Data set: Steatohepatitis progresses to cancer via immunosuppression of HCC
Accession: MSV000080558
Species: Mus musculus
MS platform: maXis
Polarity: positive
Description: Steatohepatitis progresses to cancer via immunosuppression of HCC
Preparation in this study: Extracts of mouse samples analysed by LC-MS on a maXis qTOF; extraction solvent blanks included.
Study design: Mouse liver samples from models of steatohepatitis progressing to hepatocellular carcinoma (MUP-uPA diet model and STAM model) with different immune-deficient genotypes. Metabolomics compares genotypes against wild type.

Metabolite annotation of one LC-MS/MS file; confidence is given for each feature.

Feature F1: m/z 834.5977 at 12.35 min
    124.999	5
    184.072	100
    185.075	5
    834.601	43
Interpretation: Ion formula C46H86NNaO8P+; adduct and structure open. Class: Glycerophospholipids. Another ion of the same compound would help confirm this.

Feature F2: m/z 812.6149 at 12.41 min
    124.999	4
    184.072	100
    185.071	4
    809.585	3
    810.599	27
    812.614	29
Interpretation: Fragments are those of a phosphatidylcholine. Mass fits PC 38:3, C46H86NO8P, as [M+H]+.
Peak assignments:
812.614 = C46H87NO8P+ precursor
184.072 = C5H15NO4P+
124.999 = C2H6O4P+

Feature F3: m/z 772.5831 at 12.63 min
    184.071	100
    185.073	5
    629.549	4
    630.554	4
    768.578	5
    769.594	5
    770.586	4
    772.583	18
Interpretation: Ion formula C43H83NO8P+; adduct and structure open.
Peak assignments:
772.583 = C43H83NO8P+ precursor
630.554 = C37H77NO4P+ loss of C6H6O4
629.549 = C41H73O4+ loss of C2H10NO4P
184.071 = C5H15NO4P+

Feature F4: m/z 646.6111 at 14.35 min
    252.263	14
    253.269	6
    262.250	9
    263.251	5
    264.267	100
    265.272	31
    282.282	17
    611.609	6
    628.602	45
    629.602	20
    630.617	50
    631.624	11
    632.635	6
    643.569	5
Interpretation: Likely formula C42H79NO3 ([M+H]+, ion C42H80NO3+).
Peak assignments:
628.602 = C42H78NO2+ loss of H2O
264.267 = C18H34N+
262.250 = C18H32N+

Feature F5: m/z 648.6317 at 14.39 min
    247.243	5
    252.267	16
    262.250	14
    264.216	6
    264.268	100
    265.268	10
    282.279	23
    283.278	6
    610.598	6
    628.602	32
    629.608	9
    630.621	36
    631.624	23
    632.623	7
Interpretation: Likely formula C42H81NO3 ([M+H]+, ion C42H82NO3+).
Peak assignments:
282.279 = C18H36NO+
264.268 = C18H34N+
262.250 = C18H32N+
252.267 = C17H34N+
